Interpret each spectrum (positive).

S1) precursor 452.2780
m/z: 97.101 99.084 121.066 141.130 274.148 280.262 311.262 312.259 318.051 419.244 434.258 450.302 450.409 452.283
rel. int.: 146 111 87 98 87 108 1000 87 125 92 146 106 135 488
ion: [C7H13+] - [C8H9O+] - - [C18H34NO+] - - - - - - - [C21H43NO7P+ precursor]
Result: LPE 16:1, C21H42NO7P, [M+H]+; lysophosphatidylethanolamine by its class-specific fragments. Eluted at 327 s.

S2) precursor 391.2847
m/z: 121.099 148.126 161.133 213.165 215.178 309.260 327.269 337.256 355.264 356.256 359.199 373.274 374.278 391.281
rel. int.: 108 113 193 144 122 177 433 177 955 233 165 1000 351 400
ion: - - [C12H17+] [C16H21+] [C16H23+] [C23H33+ loss of CH6O4] [C23H35O+ loss of CH2O2 + H2O] - [C24H35O2+ loss of 2 H2O] - - [C24H37O3+ loss of H2O] - [C24H39O4+ precursor]
Result: Ion formula C24H39O4+; adduct and structure open. Likely class: Steroids and steroid derivatives. (p = 1.00). Eluted at 285 s.

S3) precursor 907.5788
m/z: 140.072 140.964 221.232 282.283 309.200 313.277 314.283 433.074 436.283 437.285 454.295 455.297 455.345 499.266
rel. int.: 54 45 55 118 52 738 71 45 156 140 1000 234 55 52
ion: [C7H10NO2+] - - - - - - - - - - - - -
Result: Ion formula C42H89N2O14P2+; adduct and structure open. (p = 1.00). Eluted at 357 s.

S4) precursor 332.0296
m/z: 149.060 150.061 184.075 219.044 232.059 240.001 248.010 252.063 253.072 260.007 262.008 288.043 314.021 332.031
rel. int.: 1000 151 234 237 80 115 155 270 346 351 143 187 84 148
ion: [C9H9O2+] - [C12H10NO+] [C12H8FO3+] - - - [C13H9F3NO+ loss of CHClO2] - - - - [C14H8ClF3NO2+ loss of H2O] [C14H10ClF3NO3+ precursor]
Result: Likely formula C14H9ClF3NO3 ([M+H]+, ion C14H10ClF3NO3+). (p = 0.95). Eluted at 288 s.
Structure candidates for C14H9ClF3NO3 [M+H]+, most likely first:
  8-hydroxyefavirenz, O=C1Nc2c(O)cc(Cl)cc2C(C#CC2CC2)(C(F)(F)F)O1: 0.12
  O=C1Nc2cc(O)c(Cl)cc2C(C#CC2CC2)(C(F)(F)F)O1: 0.10
  something else: 0.78

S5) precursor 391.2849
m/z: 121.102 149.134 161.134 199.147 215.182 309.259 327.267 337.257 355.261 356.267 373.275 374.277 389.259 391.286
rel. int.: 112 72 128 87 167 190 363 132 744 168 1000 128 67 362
ion: [C9H13+] - [C12H17+] [C15H19+] - [C23H33+ loss of CH6O4] [C23H35O+ loss of CH2O2 + H2O] - [C24H35O2+ loss of 2 H2O] - [C24H37O3+ loss of H2O] - - [C24H39O4+ precursor]
Result: Ion formula C24H39O4+; adduct and structure open. (p = 1.00). Eluted at 285 s.

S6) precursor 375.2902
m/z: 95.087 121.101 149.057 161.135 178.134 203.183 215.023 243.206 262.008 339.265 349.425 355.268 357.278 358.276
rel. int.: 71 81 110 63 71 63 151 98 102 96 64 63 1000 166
ion: - [C9H13+] - - - - - - - - - - [C24H37O2+ loss of H2O] -
Result: Ion formula C24H39O3+; adduct and structure open. (p = 1.00). Eluted at 287 s.

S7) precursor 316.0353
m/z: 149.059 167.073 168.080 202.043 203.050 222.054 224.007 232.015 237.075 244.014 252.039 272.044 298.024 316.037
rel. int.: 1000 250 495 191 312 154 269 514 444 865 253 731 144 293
ion: [C9H9O2+] - [C12H10N+] - [C12H8FO2+] [C12H7F3N+ loss of C2H3ClO2] - - - [C11H6ClF3N+ loss of C3H4O2] - [C13H10ClF3N+ loss of CO2] [C14H8ClF3NO+ loss of H2O] [C14H10ClF3NO2+ precursor]
Result: Ion formula C14H10ClF3NO2+; adduct and structure open. (p = 1.00). Eluted at 318 s.

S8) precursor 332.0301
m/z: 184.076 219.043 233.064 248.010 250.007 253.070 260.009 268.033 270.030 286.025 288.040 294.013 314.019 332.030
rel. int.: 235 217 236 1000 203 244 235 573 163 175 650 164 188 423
ion: [C12H10NO+] [C13H6F3+] - - - - - - [C13H8ClF3N+ loss of CH2O3] [C13H8ClF3NO+ loss of CH2O2] [C13H10ClF3NO+ loss of CO2] - [C14H8ClF3NO2+ loss of H2O] [C14H10ClF3NO3+ precursor]
Result: Likely formula C14H9ClF3NO3 ([M+H]+, ion C14H10ClF3NO3+). (p = 0.98). Eluted at 296 s.
Structure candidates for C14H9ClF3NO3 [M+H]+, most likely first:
  8-hydroxyefavirenz, O=C1Nc2c(O)cc(Cl)cc2C(C#CC2CC2)(C(F)(F)F)O1: 0.21
  O=C1Nc2cc(O)c(Cl)cc2C(C#CC2CC2)(C(F)(F)F)O1: 0.09
  something else: 0.70

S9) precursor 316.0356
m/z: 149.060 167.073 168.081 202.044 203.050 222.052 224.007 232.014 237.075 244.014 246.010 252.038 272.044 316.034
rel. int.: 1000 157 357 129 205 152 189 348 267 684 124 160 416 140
ion: [C9H9O2+] - [C12H10N+] - [C12H8FO2+] [C12H7F3N+ loss of C2H3ClO2] [C11H5ClF2N+ loss of C3H5FO2] [C10H6ClF3N+ loss of C4H4O2] - [C11H6ClF3N+ loss of C3H4O2] [C13H6ClFNO+ loss of CH4F2O] - [C13H10ClF3N+ loss of CO2] [C14H10ClF3NO2+ precursor]
Result: Ion formula C14H10ClF3NO2+; adduct and structure open. (p = 1.00). Eluted at 317 s.

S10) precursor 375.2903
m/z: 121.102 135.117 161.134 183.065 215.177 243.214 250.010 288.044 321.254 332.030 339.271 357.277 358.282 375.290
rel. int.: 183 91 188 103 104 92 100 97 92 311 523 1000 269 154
ion: [C9H13+] [C10H15+] - - - - - - - - [C24H35O+ loss of 2 H2O] [C24H37O2+ loss of H2O] - [C24H39O3+ precursor]
Result: Ion formula C24H39O3+; adduct and structure open. (p = 1.00). Eluted at 294 s.

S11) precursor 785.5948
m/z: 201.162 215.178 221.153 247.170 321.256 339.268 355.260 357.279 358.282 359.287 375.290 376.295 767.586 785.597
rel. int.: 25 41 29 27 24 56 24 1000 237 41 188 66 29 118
ion: - - - - - [C24H35O+] - [C24H37O2+] - - [C24H39O3+] - - [C48H81O8+ precursor]
Result: Ion formula C48H81O8+; adduct and structure open. Likely class: Steroids and steroid derivatives. (p = 1.00). Eluted at 315 s.
Structure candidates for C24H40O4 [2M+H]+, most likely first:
  ChenoDeoxyCholic acid, CC(CCC(=O)O)C1CCC2C3C(O)CC4CC(O)CCC4(C)C3CCC12C: 0.30
  Hyodeoxycholic acid, CC(CCC(=O)O)C1CCC2C3CC(O)C4CC(O)CCC4(C)C3CCC12C: 0.06
  something else: 0.64

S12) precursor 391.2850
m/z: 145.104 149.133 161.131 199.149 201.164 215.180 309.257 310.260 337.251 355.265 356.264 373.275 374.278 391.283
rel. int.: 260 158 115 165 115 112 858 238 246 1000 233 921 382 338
ion: - [C11H17+] - [C15H19+] [C15H21+] [C16H23+] [C23H33+ loss of CH6O4] - [C24H33O+ loss of 3 H2O] [C24H35O2+ loss of 2 H2O] - [C24H37O3+ loss of H2O] - [C24H39O4+ precursor]
Result: Tentative: 12-Ketolithocholic acid (C24H38O4, [M+H]+), CC(CCC(=O)O)C1CCC2C3CCC4CC(O)CCC4(C)C3CC(=O)C12C, or a close isomer. Eluted at 297 s.

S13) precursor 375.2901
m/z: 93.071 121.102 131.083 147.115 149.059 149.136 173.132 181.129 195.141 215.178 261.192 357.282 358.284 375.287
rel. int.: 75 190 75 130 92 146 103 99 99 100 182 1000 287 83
ion: [C7H9+] [C9H13+] - - [C9H9O2+] - [C13H17+] - - [C16H23+] - [C24H37O2+ loss of H2O] - [C24H39O3+ precursor]
Result: Ion formula C24H39O3+; adduct and structure open. (p = 1.00). Eluted at 292 s.

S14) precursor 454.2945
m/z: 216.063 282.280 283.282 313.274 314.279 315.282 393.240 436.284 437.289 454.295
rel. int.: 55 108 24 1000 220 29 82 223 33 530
ion: [C5H15NO6P+] [C18H36NO+] - [C19H37O3+] - - [C19H38O6P+ loss of C2H7NO] [C21H43NO6P+ loss of H2O] - [C21H45NO7P+ precursor]
Result: Fragments are those of a lysophosphatidylethanolamine. Mass fits LPE 16:0, C21H44NO7P, as [M+H]+. Eluted at 358 s.

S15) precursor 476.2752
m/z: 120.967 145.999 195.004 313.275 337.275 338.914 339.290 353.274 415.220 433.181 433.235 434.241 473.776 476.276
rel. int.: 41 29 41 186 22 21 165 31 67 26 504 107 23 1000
ion: - [C2H6NNaO3P+] - [C19H37O3+] - - [C19H40NaO3+] - [C19H37NaO6P+ loss of C2H7NO] - [C19H39NaO7P+ loss of C2H5N] - - [C21H44NNaO7P+ precursor]
Result: Ion formula C21H44NNaO7P+; adduct and structure open. (p = 1.00). Eluted at 356 s.

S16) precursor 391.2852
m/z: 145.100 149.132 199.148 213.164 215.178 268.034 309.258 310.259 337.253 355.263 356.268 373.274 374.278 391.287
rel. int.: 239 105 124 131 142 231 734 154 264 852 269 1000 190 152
ion: [C11H13+] [C11H17+] [C15H19+] [C16H21+] [C16H23+] - [C23H33+ loss of CH6O4] - [C24H33O+ loss of 3 H2O] [C24H35O2+ loss of 2 H2O] - [C24H37O3+ loss of H2O] - [C24H39O4+ precursor]
Result: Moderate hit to 12-Ketolithocholic acid, CC(CCC(=O)O)C1CCC2C3CCC4CC(O)CCC4(C)C3CC(=O)C12C; C24H38O4 as [M+H]+. The formula is firmer than the structure. Eluted at 295 s.

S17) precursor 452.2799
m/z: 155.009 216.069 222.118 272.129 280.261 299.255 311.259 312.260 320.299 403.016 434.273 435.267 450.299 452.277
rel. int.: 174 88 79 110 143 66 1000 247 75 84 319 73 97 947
ion: [C3H8O5P+] - - - [C18H34NO+] - [C19H35O3+] - - - - - - [C21H43NO7P+ precursor]
Result: Level 3: LPE 16:1 | C21H42NO7P | [M+H]+. Eluted at 328 s.

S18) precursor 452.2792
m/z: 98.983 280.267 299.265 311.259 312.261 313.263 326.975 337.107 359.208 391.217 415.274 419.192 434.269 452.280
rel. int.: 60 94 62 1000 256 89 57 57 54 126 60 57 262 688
ion: [H4O4P+] - - [C19H35O3+] - - - - - - - - [C21H41NO6P+ loss of H2O] [C21H43NO7P+ precursor]
Result: LPE 16:1, C21H42NO7P, [M+H]+; lysophosphatidylethanolamine by its class-specific fragments. Eluted at 329 s.

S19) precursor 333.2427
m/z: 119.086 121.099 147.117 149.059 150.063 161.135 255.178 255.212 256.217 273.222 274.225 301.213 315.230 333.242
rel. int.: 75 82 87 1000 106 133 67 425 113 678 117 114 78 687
ion: [C9H11+] - [C11H15+] [C9H9O2+] - - - [C19H27+ loss of C2H6O3] - [C19H29O+ loss of C2H4O2] - - [C21H31O2+ loss of H2O] [C21H33O3+ precursor]
Result: Ion formula C21H33O3+; adduct and structure open. (p = 0.98). Eluted at 307 s.
Structure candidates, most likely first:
  COC(=O)C1(C)CCCC2(C)C3CCC(O)(C(C)C)C(O)C3=CCC12 as [M+H-H2O]+: 0.19
  C=C1C2CCC3(CCC4C(C)(C(=O)OC)CCCC4(C)C3C2)C1O as [M+H]+: 0.14
  COC(=O)C1(C)CCCC2(C)C1CCC1(O)C(O)C(C(C)C)=CCC21 as [M+H-H2O]+: 0.08
  something else: 0.59

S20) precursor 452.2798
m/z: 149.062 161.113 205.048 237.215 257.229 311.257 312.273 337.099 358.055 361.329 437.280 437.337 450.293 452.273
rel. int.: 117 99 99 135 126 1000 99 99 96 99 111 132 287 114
ion: - - [C4H14O7P+] - - [C19H35O3+] - - - - - - - [C21H43NO7P+ precursor]
Result: lysophosphatidylethanolamine; LPE 16:1; C21H42NO7P; [M+H]+. Eluted at 322 s.

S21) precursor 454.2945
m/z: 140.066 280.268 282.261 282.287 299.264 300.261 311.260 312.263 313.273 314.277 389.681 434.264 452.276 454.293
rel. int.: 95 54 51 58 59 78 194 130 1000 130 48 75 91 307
ion: - - - - - - [C19H35O3+] - [C19H37O3+] - - - - [C21H45NO7P+ precursor]
Result: LPE 16:0, C21H44NO7P, [M+H]+; lysophosphatidylethanolamine by its class-specific fragments. Branching and the place of the chain on the backbone are not determined. Eluted at 343 s.

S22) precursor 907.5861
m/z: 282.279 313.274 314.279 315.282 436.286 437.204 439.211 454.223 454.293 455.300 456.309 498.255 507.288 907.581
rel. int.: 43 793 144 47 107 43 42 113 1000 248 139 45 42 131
ion: [C18H36NO+] - - - - - - - - - - - - [C42H89N2O14P2+ precursor]
Result: Ion formula C42H89N2O14P2+; adduct and structure open. Likely class: Glycerophospholipids. (p = 1.00). Eluted at 356 s.

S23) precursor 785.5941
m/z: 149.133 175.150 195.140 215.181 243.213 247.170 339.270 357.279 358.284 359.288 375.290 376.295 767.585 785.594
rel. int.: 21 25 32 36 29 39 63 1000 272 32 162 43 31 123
ion: - - - - - - [C24H35O+] [C24H37O2+] - - [C24H39O3+] - - [C48H81O8+ precursor]
Result: Ion formula C48H81O8+; adduct and structure open. Likely class: Steroids and steroid derivatives. (p = 1.00). Eluted at 314 s.
Structure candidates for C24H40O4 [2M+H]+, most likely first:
  ChenoDeoxyCholic acid, CC(CCC(=O)O)C1CCC2C3C(O)CC4CC(O)CCC4(C)C3CCC12C: 0.30
  Hyodeoxycholic acid, CC(CCC(=O)O)C1CCC2C3CC(O)C4CC(O)CCC4(C)C3CCC12C: 0.06
  something else: 0.64

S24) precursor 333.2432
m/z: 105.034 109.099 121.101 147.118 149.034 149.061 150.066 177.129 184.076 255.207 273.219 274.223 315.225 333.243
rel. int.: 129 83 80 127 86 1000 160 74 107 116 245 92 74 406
ion: [C7H5O+] - [C9H13+] [C11H15+] - [C9H9O2+] - - - - [C19H29O+ loss of C2H4O2] - - -
Result: Ion formula C21H33O3+; adduct and structure open. (p = 0.94). Eluted at 305 s.
Structure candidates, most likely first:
  COC(=O)C1(C)CCCC2(C)C3CCC(O)(C(C)C)C(O)C3=CCC12 as [M+H-H2O]+: 0.14
  C=C1C2CCC3(CCC4C(C)(C(=O)OC)CCCC4(C)C3C2)C1O as [M+H]+: 0.13
  COC(=O)C1(C)CCCC2(C)C1CCC1(O)C(O)C(C(C)C)=CCC21 as [M+H-H2O]+: 0.13
  something else: 0.60

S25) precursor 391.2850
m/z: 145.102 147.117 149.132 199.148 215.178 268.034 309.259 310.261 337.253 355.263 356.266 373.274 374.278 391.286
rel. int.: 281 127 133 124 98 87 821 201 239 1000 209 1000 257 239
ion: [C11H13+] - [C11H17+] [C15H19+] [C16H23+] - [C23H33+ loss of CH6O4] - [C24H33O+ loss of 3 H2O] [C24H35O2+ loss of 2 H2O] - [C24H37O3+ loss of H2O] - [C24H39O4+ precursor]
Result: Tentative: 12-Ketolithocholic acid (C24H38O4, [M+H]+), CC(CCC(=O)O)C1CCC2C3CCC4CC(O)CCC4(C)C3CC(=O)C12C, or a close isomer. Eluted at 296 s.

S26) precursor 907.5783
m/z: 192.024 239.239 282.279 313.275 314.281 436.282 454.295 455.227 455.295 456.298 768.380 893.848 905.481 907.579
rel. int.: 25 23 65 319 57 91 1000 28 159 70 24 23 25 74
ion: - - [C18H36NO+] - - - - - - - - - - [C42H89N2O14P2+ precursor]
Result: Ion formula C42H89N2O14P2+; adduct and structure open. Likely class: Glycerophospholipids. (p = 1.00). Eluted at 358 s.

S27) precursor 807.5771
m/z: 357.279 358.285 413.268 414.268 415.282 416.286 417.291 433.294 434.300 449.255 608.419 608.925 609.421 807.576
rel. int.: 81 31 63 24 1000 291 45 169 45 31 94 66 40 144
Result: Ion formula C48H80NaO8+; adduct and structure open. (p = 1.00). Eluted at 314 s.

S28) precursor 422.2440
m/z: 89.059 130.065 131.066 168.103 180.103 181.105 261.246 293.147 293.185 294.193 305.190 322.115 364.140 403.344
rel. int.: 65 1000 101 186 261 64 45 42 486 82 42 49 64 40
ion: - [C9H8N+] - - [C10H14NO2+] - - - [C16H25N2O3+] - [C22H25O+] - - -
Result: Likely formula C25H31N3O3 ([M+H]+, ion C25H32N3O3+). (p = 0.91). Eluted at 265 s.

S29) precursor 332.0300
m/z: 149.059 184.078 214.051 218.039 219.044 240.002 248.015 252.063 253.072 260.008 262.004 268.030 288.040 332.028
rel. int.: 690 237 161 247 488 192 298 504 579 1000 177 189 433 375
ion: [C9H9O2+] - [C12H8NO3+] - [C12H8FO3+] - - [C13H9F3NO+ loss of CHClO2] - - - - [C13H10ClF3NO+ loss of CO2] [C14H10ClF3NO3+ precursor]
Result: Likely formula C14H9ClF3NO3 ([M+H]+, ion C14H10ClF3NO3+). Likely class: Benzoxazines. (p = 0.94). Eluted at 287 s.
Structure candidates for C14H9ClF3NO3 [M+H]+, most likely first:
  8-hydroxyefavirenz, O=C1Nc2c(O)cc(Cl)cc2C(C#CC2CC2)(C(F)(F)F)O1: 0.12
  O=C1Nc2cc(O)c(Cl)cc2C(C#CC2CC2)(C(F)(F)F)O1: 0.10
  something else: 0.78

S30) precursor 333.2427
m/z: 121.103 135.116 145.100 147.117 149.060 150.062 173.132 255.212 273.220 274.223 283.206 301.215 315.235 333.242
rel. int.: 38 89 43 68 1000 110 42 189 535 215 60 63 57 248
ion: - [C10H15+] - [C11H15+] [C9H9O2+] - [C13H17+] [C19H27+ loss of C2H6O3] [C19H29O+ loss of C2H4O2] - [C20H27O+ loss of CH6O2] [C20H29O2+ loss of CH4O] - -
Result: Ion formula C21H33O3+; adduct and structure open. (p = 0.99). Eluted at 306 s.

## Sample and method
Species: Homo sapiens
Instrument: impact
Method: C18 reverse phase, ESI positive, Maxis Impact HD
Time: day 6
Extract: ethanol-water (9:1)
Clinical group: healthy
Material: feces
Dataset: Malawi Legume Study
Repository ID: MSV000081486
